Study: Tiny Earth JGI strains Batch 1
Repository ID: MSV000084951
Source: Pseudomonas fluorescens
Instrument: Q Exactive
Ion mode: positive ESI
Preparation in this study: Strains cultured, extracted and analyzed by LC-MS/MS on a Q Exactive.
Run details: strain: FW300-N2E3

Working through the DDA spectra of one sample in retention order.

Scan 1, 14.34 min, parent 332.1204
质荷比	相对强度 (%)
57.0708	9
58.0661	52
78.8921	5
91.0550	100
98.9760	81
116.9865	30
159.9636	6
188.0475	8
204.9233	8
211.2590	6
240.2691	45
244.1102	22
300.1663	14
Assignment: Not annotated.

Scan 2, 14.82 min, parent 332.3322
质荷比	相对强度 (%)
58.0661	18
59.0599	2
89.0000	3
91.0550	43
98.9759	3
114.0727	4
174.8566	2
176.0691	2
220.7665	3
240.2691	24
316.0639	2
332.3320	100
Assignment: [M]+ of C23H42N: Benzyl-dimethyl-tetradecylammonium, CCCCCCCCCCCCCC[N+](C)(C)Cc1ccccc1, or an isomer much like it.
Peak assignments: 58.0661 = C3H8N+ | 91.0550 = C7H7+ | 240.2691 = C16H34N+ (loss of C7H8) | 332.3320 = C23H42N+ precursor
Possible structures for C23H42N [M]+ (probability): Benzyl-dimethyl-tetradecylammonium, CCCCCCCCCCCCCC[N+](C)(C)Cc1ccccc1 0.94 | not listed 0.06

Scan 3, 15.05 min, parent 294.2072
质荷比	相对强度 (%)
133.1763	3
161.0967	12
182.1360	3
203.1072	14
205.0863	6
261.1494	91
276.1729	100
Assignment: Ion formula C17H28NO3+; adduct and structure open. This ion alone may not settle the call.
Peak assignments: 161.0967 = C11H13O+ | 276.1729 = C17H24O3+•

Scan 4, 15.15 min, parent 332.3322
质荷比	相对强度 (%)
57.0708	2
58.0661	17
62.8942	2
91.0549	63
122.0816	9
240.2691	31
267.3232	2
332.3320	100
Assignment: [M]+ of C23H42N: Benzyl-dimethyl-tetradecylammonium, CCCCCCCCCCCCCC[N+](C)(C)Cc1ccccc1, or an isomer much like it. Likely class: Benzene and substituted derivatives.
Peak assignments: 58.0661 = C3H8N+ | 91.0549 = C7H7+ | 240.2691 = C16H34N+ (loss of C7H8) | 332.3320 = C23H42N+ precursor
Possible structures for C23H42N [M]+ (probability): Benzyl-dimethyl-tetradecylammonium, CCCCCCCCCCCCCC[N+](C)(C)Cc1ccccc1 0.95 | not listed 0.05

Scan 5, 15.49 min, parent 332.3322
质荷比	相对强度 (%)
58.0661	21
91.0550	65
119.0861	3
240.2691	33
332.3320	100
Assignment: [M]+ of C23H42N: Benzyl-dimethyl-tetradecylammonium, CCCCCCCCCCCCCC[N+](C)(C)Cc1ccccc1, or an isomer much like it.
Peak assignments: 58.0661 = C3H8N+ | 91.0550 = C7H7+ | 119.0861 = C9H11+ | 240.2691 = C16H34N+ (loss of C7H8) | 332.3320 = C23H42N+ precursor
Possible structures for C23H42N [M]+ (probability): Benzyl-dimethyl-tetradecylammonium, CCCCCCCCCCCCCC[N+](C)(C)Cc1ccccc1 0.96 | not listed 0.04

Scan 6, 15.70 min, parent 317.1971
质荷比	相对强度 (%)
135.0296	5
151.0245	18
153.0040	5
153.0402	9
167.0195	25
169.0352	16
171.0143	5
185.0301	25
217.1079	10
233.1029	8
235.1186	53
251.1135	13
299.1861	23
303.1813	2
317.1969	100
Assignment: No annotation.

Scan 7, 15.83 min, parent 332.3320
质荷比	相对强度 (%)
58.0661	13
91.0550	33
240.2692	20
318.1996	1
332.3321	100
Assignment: [M]+ of C23H42N: Benzyl-dimethyl-tetradecylammonium, CCCCCCCCCCCCCC[N+](C)(C)Cc1ccccc1, or an isomer much like it.
Peak assignments: 58.0661 = C3H8N+ | 91.0550 = C7H7+ | 240.2692 = C16H34N+ (loss of C7H8) | 332.3321 = C23H42N+ precursor
Possible structures for C23H42N [M]+ (probability): Benzyl-dimethyl-tetradecylammonium, CCCCCCCCCCCCCC[N+](C)(C)Cc1ccccc1 0.97 | not listed 0.03

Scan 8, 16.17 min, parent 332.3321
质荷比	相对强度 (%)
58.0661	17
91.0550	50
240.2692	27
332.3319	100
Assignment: [M]+ of C23H42N: Benzyl-dimethyl-tetradecylammonium, CCCCCCCCCCCCCC[N+](C)(C)Cc1ccccc1, or an isomer much like it.
Peak assignments: 58.0661 = C3H8N+ | 91.0550 = C7H7+ | 240.2692 = C16H34N+ (loss of C7H8) | 332.3319 = C23H42N+ precursor
Possible structures for C23H42N [M]+ (probability): Benzyl-dimethyl-tetradecylammonium, CCCCCCCCCCCCCC[N+](C)(C)Cc1ccccc1 0.97 | not listed 0.03

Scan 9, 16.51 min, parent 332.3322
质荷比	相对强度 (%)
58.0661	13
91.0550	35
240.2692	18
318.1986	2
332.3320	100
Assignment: [M]+ of C23H42N: Benzyl-dimethyl-tetradecylammonium, CCCCCCCCCCCCCC[N+](C)(C)Cc1ccccc1, or an isomer much like it.
Peak assignments: 58.0661 = C3H8N+ | 91.0550 = C7H7+ | 240.2692 = C16H34N+ (loss of C7H8) | 332.3320 = C23H42N+ precursor
Possible structures for C23H42N [M]+ (probability): Benzyl-dimethyl-tetradecylammonium, CCCCCCCCCCCCCC[N+](C)(C)Cc1ccccc1 0.97 | not listed 0.03

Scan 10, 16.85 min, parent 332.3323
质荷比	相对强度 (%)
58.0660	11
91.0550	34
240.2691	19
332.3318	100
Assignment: [M]+ of C23H42N: Benzyl-dimethyl-tetradecylammonium, CCCCCCCCCCCCCC[N+](C)(C)Cc1ccccc1, or an isomer much like it.
Peak assignments: 58.0660 = C3H8N+ | 91.0550 = C7H7+ | 240.2691 = C16H34N+ (loss of C7H8) | 332.3318 = C23H42N+ precursor
Possible structures for C23H42N [M]+ (probability): Benzyl-dimethyl-tetradecylammonium, CCCCCCCCCCCCCC[N+](C)(C)Cc1ccccc1 0.97 | not listed 0.03

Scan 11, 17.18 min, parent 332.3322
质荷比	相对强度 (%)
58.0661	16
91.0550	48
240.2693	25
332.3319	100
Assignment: [M]+ of C23H42N: Benzyl-dimethyl-tetradecylammonium, CCCCCCCCCCCCCC[N+](C)(C)Cc1ccccc1, or an isomer much like it.
Peak assignments: 58.0661 = C3H8N+ | 91.0550 = C7H7+ | 240.2693 = C16H34N+ (loss of C7H8) | 332.3319 = C23H42N+ precursor
Possible structures for C23H42N [M]+ (probability): Benzyl-dimethyl-tetradecylammonium, CCCCCCCCCCCCCC[N+](C)(C)Cc1ccccc1 0.97 | not listed 0.03

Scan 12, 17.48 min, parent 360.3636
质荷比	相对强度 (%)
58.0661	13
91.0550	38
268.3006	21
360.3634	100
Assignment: [M]+ of C25H46N: Cetalkonium, CCCCCCCCCCCCCCCC[N+](C)(C)Cc1ccccc1, or an isomer much like it.
Peak assignments: 58.0661 = C3H8N+ | 91.0550 = C7H7+ | 268.3006 = C18H38N+ (loss of C7H8) | 360.3634 = C25H46N+ precursor
Possible structures for C25H46N [M]+ (probability): Cetalkonium, CCCCCCCCCCCCCCCC[N+](C)(C)Cc1ccccc1 0.97 | not listed 0.03

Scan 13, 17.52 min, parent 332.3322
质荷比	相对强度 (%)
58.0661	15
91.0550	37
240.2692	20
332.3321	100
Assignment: [M]+ of C23H42N: Benzyl-dimethyl-tetradecylammonium, CCCCCCCCCCCCCC[N+](C)(C)Cc1ccccc1, or an isomer much like it.
Peak assignments: 58.0661 = C3H8N+ | 91.0550 = C7H7+ | 240.2692 = C16H34N+ (loss of C7H8) | 332.3321 = C23H42N+ precursor
Possible structures for C23H42N [M]+ (probability): Benzyl-dimethyl-tetradecylammonium, CCCCCCCCCCCCCC[N+](C)(C)Cc1ccccc1 0.97 | not listed 0.03

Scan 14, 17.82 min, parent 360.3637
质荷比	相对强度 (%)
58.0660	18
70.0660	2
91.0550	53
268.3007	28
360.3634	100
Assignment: [M]+ of C25H46N: Cetalkonium, CCCCCCCCCCCCCCCC[N+](C)(C)Cc1ccccc1, or an isomer much like it.
Peak assignments: 58.0660 = C3H8N+ | 91.0550 = C7H7+ | 268.3007 = C18H38N+ (loss of C7H8) | 360.3634 = C25H46N+ precursor
Possible structures for C25H46N [M]+ (probability): Cetalkonium, CCCCCCCCCCCCCCCC[N+](C)(C)Cc1ccccc1 0.97 | not listed 0.03

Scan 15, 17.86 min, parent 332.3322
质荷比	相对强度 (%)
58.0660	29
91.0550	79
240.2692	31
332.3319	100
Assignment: [M]+ of C23H42N: Benzyl-dimethyl-tetradecylammonium, CCCCCCCCCCCCCC[N+](C)(C)Cc1ccccc1, or an isomer much like it.
Peak assignments: 58.0660 = C3H8N+ | 91.0550 = C7H7+ | 240.2692 = C16H34N+ (loss of C7H8) | 332.3319 = C23H42N+ precursor
Possible structures for C23H42N [M]+ (probability): Benzyl-dimethyl-tetradecylammonium, CCCCCCCCCCCCCC[N+](C)(C)Cc1ccccc1 0.96 | not listed 0.04

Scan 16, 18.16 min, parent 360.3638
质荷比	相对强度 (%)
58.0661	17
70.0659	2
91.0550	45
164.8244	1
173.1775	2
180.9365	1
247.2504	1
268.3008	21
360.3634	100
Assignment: [M]+ of C25H46N: Cetalkonium, CCCCCCCCCCCCCCCC[N+](C)(C)Cc1ccccc1, or an isomer much like it.
Peak assignments: 58.0661 = C3H8N+ | 70.0659 = C4H8N+ | 91.0550 = C7H7+ | 268.3008 = C18H38N+ (loss of C7H8) | 360.3634 = C25H46N+ precursor
Possible structures for C25H46N [M]+ (probability): Cetalkonium, CCCCCCCCCCCCCCCC[N+](C)(C)Cc1ccccc1 0.96 | not listed 0.04

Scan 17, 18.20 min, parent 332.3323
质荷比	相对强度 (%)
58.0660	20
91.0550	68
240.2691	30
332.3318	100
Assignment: [M]+ of C23H42N: Benzyl-dimethyl-tetradecylammonium, CCCCCCCCCCCCCC[N+](C)(C)Cc1ccccc1, or an isomer much like it. Likely class: Benzene and substituted derivatives.
Peak assignments: 58.0660 = C3H8N+ | 91.0550 = C7H7+ | 240.2691 = C16H34N+ (loss of C7H8) | 332.3318 = C23H42N+ precursor
Possible structures for C23H42N [M]+ (probability): Benzyl-dimethyl-tetradecylammonium, CCCCCCCCCCCCCC[N+](C)(C)Cc1ccccc1 0.96 | not listed 0.04

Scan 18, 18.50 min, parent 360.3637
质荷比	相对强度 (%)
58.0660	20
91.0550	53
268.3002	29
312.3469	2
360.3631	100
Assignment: [M]+ of C25H46N: Cetalkonium, CCCCCCCCCCCCCCCC[N+](C)(C)Cc1ccccc1, or an isomer much like it.
Peak assignments: 58.0660 = C3H8N+ | 91.0550 = C7H7+ | 268.3002 = C18H38N+ (loss of C7H8) | 360.3631 = C25H46N+ precursor
Possible structures for C25H46N [M]+ (probability): Cetalkonium, CCCCCCCCCCCCCCCC[N+](C)(C)Cc1ccccc1 0.97 | not listed 0.03

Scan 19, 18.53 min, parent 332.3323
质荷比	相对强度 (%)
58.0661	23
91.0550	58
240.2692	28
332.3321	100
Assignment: [M]+ of C23H42N: Benzyl-dimethyl-tetradecylammonium, CCCCCCCCCCCCCC[N+](C)(C)Cc1ccccc1, or an isomer much like it. Likely class: Benzene and substituted derivatives.
Peak assignments: 58.0661 = C3H8N+ | 91.0550 = C7H7+ | 240.2692 = C16H34N+ (loss of C7H8) | 332.3321 = C23H42N+ precursor
Possible structures for C23H42N [M]+ (probability): Benzyl-dimethyl-tetradecylammonium, CCCCCCCCCCCCCC[N+](C)(C)Cc1ccccc1 0.96 | not listed 0.04

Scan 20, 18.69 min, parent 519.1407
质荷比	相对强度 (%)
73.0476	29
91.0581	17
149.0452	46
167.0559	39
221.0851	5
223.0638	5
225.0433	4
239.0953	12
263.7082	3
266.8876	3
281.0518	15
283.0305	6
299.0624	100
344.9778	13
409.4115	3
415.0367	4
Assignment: Unknown.

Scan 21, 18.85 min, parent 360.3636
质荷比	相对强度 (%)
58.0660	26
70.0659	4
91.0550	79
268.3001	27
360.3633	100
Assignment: [M]+ of C25H46N: Cetalkonium, CCCCCCCCCCCCCCCC[N+](C)(C)Cc1ccccc1, or an isomer much like it. Likely class: Benzene and substituted derivatives.
Peak assignments: 58.0660 = C3H8N+ | 70.0659 = C4H8N+ | 91.0550 = C7H7+ | 268.3001 = C18H38N+ (loss of C7H8) | 360.3633 = C25H46N+ precursor
Possible structures for C25H46N [M]+ (probability): Cetalkonium, CCCCCCCCCCCCCCCC[N+](C)(C)Cc1ccccc1 0.97 | not listed 0.03

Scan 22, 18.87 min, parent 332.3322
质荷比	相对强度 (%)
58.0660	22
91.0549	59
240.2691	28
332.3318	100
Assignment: [M]+ of C23H42N: Benzyl-dimethyl-tetradecylammonium, CCCCCCCCCCCCCC[N+](C)(C)Cc1ccccc1, or an isomer much like it.
Peak assignments: 58.0660 = C3H8N+ | 91.0549 = C7H7+ | 240.2691 = C16H34N+ (loss of C7H8) | 332.3318 = C23H42N+ precursor
Possible structures for C23H42N [M]+ (probability): Benzyl-dimethyl-tetradecylammonium, CCCCCCCCCCCCCC[N+](C)(C)Cc1ccccc1 0.97 | not listed 0.03

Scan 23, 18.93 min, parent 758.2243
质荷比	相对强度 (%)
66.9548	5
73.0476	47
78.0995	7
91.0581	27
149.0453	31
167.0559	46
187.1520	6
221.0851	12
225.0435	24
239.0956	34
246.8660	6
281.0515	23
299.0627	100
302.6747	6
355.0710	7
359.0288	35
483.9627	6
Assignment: No confident match or formula.

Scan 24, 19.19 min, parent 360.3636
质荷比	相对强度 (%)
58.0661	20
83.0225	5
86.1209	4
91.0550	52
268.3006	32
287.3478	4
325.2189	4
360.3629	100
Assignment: [M]+ of C25H46N: Cetalkonium, CCCCCCCCCCCCCCCC[N+](C)(C)Cc1ccccc1, or an isomer much like it.
Peak assignments: 58.0661 = C3H8N+ | 91.0550 = C7H7+ | 268.3006 = C18H38N+ (loss of C7H8) | 360.3629 = C25H46N+ precursor
Possible structures for C25H46N [M]+ (probability): Cetalkonium, CCCCCCCCCCCCCCCC[N+](C)(C)Cc1ccccc1 0.96 | not listed 0.04

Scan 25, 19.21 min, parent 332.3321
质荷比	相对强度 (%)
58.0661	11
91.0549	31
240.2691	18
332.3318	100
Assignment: [M]+ of C23H42N: Benzyl-dimethyl-tetradecylammonium, CCCCCCCCCCCCCC[N+](C)(C)Cc1ccccc1, or an isomer much like it. Likely class: Benzene and substituted derivatives.
Peak assignments: 58.0661 = C3H8N+ | 91.0549 = C7H7+ | 240.2691 = C16H34N+ (loss of C7H8) | 332.3318 = C23H42N+ precursor
Possible structures for C23H42N [M]+ (probability): Benzyl-dimethyl-tetradecylammonium, CCCCCCCCCCCCCC[N+](C)(C)Cc1ccccc1 0.96 | not listed 0.04

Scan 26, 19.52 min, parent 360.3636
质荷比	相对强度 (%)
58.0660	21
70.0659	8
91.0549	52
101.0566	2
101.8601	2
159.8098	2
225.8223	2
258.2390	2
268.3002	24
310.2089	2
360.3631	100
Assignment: [M]+ of C25H46N: Cetalkonium, CCCCCCCCCCCCCCCC[N+](C)(C)Cc1ccccc1, or an isomer much like it.
Peak assignments: 58.0660 = C3H8N+ | 70.0659 = C4H8N+ | 91.0549 = C7H7+ | 268.3002 = C18H38N+ (loss of C7H8) | 360.3631 = C25H46N+ precursor
Possible structures for C25H46N [M]+ (probability): Cetalkonium, CCCCCCCCCCCCCCCC[N+](C)(C)Cc1ccccc1 0.96 | not listed 0.04

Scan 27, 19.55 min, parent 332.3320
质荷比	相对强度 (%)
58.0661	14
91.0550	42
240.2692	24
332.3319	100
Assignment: [M]+ of C23H42N: Benzyl-dimethyl-tetradecylammonium, CCCCCCCCCCCCCC[N+](C)(C)Cc1ccccc1, or an isomer much like it.
Peak assignments: 58.0661 = C3H8N+ | 91.0550 = C7H7+ | 240.2692 = C16H34N+ (loss of C7H8) | 332.3319 = C23H42N+ precursor
Possible structures for C23H42N [M]+ (probability): Benzyl-dimethyl-tetradecylammonium, CCCCCCCCCCCCCC[N+](C)(C)Cc1ccccc1 0.97 | not listed 0.03

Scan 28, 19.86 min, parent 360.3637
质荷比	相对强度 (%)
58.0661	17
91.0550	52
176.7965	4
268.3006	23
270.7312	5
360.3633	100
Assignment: [M]+ of C25H46N: Cetalkonium, CCCCCCCCCCCCCCCC[N+](C)(C)Cc1ccccc1, or an isomer much like it.
Peak assignments: 58.0661 = C3H8N+ | 91.0550 = C7H7+ | 268.3006 = C18H38N+ (loss of C7H8) | 360.3633 = C25H46N+ precursor
Possible structures for C25H46N [M]+ (probability): Cetalkonium, CCCCCCCCCCCCCCCC[N+](C)(C)Cc1ccccc1 0.97 | not listed 0.03

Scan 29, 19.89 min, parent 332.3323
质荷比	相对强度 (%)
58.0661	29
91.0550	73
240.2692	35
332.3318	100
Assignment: [M]+ of C23H42N: Benzyl-dimethyl-tetradecylammonium, CCCCCCCCCCCCCC[N+](C)(C)Cc1ccccc1, or an isomer much like it.
Peak assignments: 58.0661 = C3H8N+ | 91.0550 = C7H7+ | 240.2692 = C16H34N+ (loss of C7H8) | 332.3318 = C23H42N+ precursor
Possible structures for C23H42N [M]+ (probability): Benzyl-dimethyl-tetradecylammonium, CCCCCCCCCCCCCC[N+](C)(C)Cc1ccccc1 0.97 | not listed 0.03
